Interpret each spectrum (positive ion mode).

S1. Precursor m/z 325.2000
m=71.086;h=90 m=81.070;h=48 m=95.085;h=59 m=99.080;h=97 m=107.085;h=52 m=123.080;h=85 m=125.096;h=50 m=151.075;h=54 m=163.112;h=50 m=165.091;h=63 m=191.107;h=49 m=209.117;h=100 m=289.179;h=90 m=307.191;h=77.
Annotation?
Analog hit: FA 18:3;O2 | [M+H-H2O]+ | delta +31.9898 | +O2. 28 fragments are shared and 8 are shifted. That gives C18H29O5+. The scaffold is a hypothesis. RT = 212 s.
Assigned peaks: 81.070 = C6H9+; 95.085 = C7H11+; 107.085 = C8H11+; 123.080 = C8H11O+; 125.096 = C8H13O+; 151.075 = C9H11O2+; 163.112 = C11H15O+; 165.091 = C10H13O2+; 191.107 = C12H15O2+; 209.117 = C12H17O3+; 307.191 = C18H27O4+

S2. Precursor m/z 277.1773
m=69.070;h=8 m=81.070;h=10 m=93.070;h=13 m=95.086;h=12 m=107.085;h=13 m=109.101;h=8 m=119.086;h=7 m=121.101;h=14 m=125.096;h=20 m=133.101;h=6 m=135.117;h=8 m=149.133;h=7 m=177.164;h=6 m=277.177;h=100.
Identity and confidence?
Composition C15H26NaO3+; not identified further. This ion alone may not settle the call. RT = 216 s.
Assigned peaks: 69.070 = C5H9+; 81.070 = C6H9+; 93.070 = C7H9+; 95.086 = C7H11+; 107.085 = C8H11+; 109.101 = C8H13+; 119.086 = C9H11+; 121.101 = C9H13+; 125.096 = C8H13O+; 133.101 = C10H13+; 135.117 = C10H15+; 149.133 = C11H17+; 177.164 = C13H21+; 277.177 = C15H26NaO3+ precursor

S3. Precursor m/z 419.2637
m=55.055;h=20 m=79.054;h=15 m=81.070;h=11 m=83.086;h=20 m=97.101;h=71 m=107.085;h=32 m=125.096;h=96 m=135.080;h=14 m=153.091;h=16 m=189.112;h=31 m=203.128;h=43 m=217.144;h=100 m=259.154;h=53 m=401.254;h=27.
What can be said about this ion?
Likely formula C21H38O8 ([M+H]+, ion C21H39O8+). RT = 212 s.
Assigned peaks: 55.055 = C4H7+; 79.054 = C6H7+; 81.070 = C6H9+; 83.086 = C6H11+; 97.101 = C7H13+; 107.085 = C8H11+; 125.096 = C8H13O+; 135.080 = C9H11O+; 153.091 = C9H13O2+; 189.112 = C9H17O4+; 203.128 = C10H19O4+; 217.144 = C11H21O4+; 259.154 = C13H23O5+; 401.254 = C21H37O7+

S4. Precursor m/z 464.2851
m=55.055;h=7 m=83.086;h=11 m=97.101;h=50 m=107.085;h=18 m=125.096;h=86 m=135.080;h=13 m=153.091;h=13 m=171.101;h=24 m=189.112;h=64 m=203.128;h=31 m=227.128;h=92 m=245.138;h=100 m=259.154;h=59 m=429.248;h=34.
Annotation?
Likely formula C22H38O9 ([M+NH4]+, ion C22H42NO9+). RT = 217 s.
Assigned peaks: 55.055 = C4H7+; 83.086 = C6H11+; 97.101 = C7H13+; 107.085 = C8H11+; 125.096 = C8H13O+; 135.080 = C9H11O+; 153.091 = C9H13O2+; 171.101 = C9H15O3+; 189.112 = C9H17O4+; 203.128 = C10H19O4+; 227.128 = C12H19O4+; 245.138 = C12H21O5+; 259.154 = C13H23O5+; 429.248 = C22H37O8+
Candidates for C22H38O9 [M+NH4]+, with the chance of each: 0.05 COC(=O)CCCCCCCC(=O)OCC(O)COC(=O)CCCCCCCC(=O)O (in silico); 0.04 COC(=O)CCCCCCCC(=O)OC(CO)COC(=O)CCCCCCCC(=O)O (in silico); 0.04 COC(=O)CCCCCCCC(=O)OCC(CO)OC(=O)CCCCCCCC(=O)O (in silico); 0.87 not listed

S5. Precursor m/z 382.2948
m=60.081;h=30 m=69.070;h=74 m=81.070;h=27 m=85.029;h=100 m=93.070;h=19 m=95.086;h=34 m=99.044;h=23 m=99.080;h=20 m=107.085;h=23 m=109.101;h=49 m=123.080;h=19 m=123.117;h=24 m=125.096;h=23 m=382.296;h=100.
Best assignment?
Ion formula probably C22H40NO4+. RT = 223 s.
Assigned peaks: 60.081 = C3H10N+; 69.070 = C5H9+; 81.070 = C6H9+; 85.029 = C4H5O2+; 93.070 = C7H9+; 95.086 = C7H11+; 99.044 = C5H7O2+; 99.080 = C6H11O+; 107.085 = C8H11+; 109.101 = C8H13+; 123.080 = C8H11O+; 123.117 = C9H15+; 125.096 = C8H13O+; 382.296 = C22H40NO4+ precursor

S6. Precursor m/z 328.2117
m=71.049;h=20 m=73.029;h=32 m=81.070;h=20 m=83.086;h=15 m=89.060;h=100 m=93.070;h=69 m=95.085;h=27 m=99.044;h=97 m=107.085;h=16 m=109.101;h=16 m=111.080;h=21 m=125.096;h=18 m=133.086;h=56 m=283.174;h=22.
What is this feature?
Composition C17H30NO5+; not identified further. RT = 217 s.
Assigned peaks: 71.049 = C4H7O+; 73.029 = C3H5O2+; 81.070 = C6H9+; 83.086 = C6H11+; 93.070 = C7H9+; 95.085 = C7H11+; 99.044 = C5H7O2+; 107.085 = C8H11+; 109.101 = C8H13+; 111.080 = C7H11O+; 125.096 = C8H13O+

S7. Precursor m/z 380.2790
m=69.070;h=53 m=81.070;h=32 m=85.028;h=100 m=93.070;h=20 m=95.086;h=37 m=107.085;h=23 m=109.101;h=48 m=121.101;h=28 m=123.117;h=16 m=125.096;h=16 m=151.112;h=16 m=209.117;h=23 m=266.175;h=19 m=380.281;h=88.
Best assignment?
[M+H]+ of CAR 15:3, C22H37NO4 (rule-based lipid annotation). RT = 217 s.
Assigned peaks: 69.070 = C5H9+; 81.070 = C6H9+; 85.028 = C4H5O2+; 93.070 = C7H9+; 95.086 = C7H11+; 107.085 = C8H11+; 109.101 = C8H13+; 121.101 = C9H13+; 123.117 = C9H15+; 125.096 = C8H13O+; 151.112 = C10H15O+; 209.117 = C12H17O3+; 266.175 = C15H24NO3+; 380.281 = C22H38NO4+ precursor

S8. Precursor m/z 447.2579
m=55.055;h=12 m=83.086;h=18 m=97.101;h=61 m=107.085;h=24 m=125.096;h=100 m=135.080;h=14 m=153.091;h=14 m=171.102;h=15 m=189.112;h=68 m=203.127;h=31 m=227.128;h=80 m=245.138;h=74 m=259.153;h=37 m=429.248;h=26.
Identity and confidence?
Likely formula C22H38O9 ([M+H]+, ion C22H39O9+). RT = 218 s.
Assigned peaks: 55.055 = C4H7+; 83.086 = C6H11+; 97.101 = C7H13+; 107.085 = C8H11+; 125.096 = C8H13O+; 135.080 = C9H11O+; 153.091 = C9H13O2+; 171.102 = C9H15O3+; 189.112 = C9H17O4+; 203.127 = C10H19O4+; 227.128 = C12H19O4+; 245.138 = C12H21O5+; 259.153 = C13H23O5+; 429.248 = C22H37O8+

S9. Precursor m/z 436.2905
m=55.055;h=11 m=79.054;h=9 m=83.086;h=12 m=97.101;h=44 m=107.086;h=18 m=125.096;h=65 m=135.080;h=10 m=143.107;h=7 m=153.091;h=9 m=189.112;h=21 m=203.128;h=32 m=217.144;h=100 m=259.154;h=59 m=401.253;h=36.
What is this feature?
Likely formula C21H38O8 ([M+NH4]+, ion C21H42NO8+). RT = 212 s.
Assigned peaks: 55.055 = C4H7+; 79.054 = C6H7+; 83.086 = C6H11+; 97.101 = C7H13+; 107.086 = C8H11+; 125.096 = C8H13O+; 135.080 = C9H11O+; 143.107 = C8H15O2+; 153.091 = C9H13O2+; 189.112 = C9H17O4+; 203.128 = C10H19O4+; 217.144 = C11H21O4+; 259.154 = C13H23O5+; 401.253 = C21H37O7+

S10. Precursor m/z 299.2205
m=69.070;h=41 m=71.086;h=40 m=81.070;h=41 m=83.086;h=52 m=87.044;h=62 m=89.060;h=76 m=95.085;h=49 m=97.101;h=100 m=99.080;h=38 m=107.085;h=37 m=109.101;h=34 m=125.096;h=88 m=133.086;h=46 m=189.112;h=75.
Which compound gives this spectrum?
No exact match. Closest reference: FA 18:2;O ([M+H]+ 297.2424), shifted by +1.9793 (+O -CH2). 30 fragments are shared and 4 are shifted. Formula C17H30O4, [M+H]+. The scaffold is a hypothesis. RT = 222 s.
Assigned peaks: 69.070 = C5H9+; 71.086 = C5H11+; 81.070 = C6H9+; 83.086 = C6H11+; 87.044 = C4H7O2+; 95.085 = C7H11+; 97.101 = C7H13+; 99.080 = C6H11O+; 107.085 = C8H11+; 109.101 = C8H13+; 125.096 = C8H13O+; 189.112 = C9H17O4+

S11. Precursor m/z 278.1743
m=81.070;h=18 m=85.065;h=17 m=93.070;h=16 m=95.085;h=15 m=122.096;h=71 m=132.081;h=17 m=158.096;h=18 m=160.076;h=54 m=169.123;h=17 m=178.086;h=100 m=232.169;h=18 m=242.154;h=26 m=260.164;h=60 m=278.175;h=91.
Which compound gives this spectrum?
Likely formula C16H23NO3 ([M+H]+, ion C16H24NO3+). RT = 229 s.
Assigned peaks: 81.070 = C6H9+; 85.065 = C5H9O+; 93.070 = C7H9+; 95.085 = C7H11+; 122.096 = C8H12N+; 132.081 = C9H10N+; 158.096 = C11H12N+; 160.076 = C10H10NO+; 169.123 = C10H17O2+; 178.086 = C10H12NO2+; 232.169 = C15H22NO+; 242.154 = C16H20NO+; 260.164 = C16H22NO2+; 278.175 = C16H24NO3+ precursor

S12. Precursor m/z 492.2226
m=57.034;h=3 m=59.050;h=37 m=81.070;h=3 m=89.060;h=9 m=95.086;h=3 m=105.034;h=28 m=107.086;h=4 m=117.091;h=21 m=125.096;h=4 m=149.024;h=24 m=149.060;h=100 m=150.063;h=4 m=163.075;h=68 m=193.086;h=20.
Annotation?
Likely formula C25H30O9 ([M+NH4]+, ion C25H34NO9+). Class: Benzene and substituted derivatives. RT = 227 s.
Assigned peaks: 59.050 = C3H7O+; 89.060 = C4H9O2+; 105.034 = C7H5O+; 117.091 = C6H13O2+; 149.024 = C8H5O3+; 149.060 = C9H9O2+; 163.075 = C10H11O2+; 193.086 = C11H13O3+

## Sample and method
Source given for the study: environmental samples
MS platform: Q Exactive
Study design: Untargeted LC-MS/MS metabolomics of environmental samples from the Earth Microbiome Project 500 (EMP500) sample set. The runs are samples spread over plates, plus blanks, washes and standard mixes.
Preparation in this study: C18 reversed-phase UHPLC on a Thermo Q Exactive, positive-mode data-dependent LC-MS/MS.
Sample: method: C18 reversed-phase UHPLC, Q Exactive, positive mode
Data set: EMP 500 Metabolomics
Keywords: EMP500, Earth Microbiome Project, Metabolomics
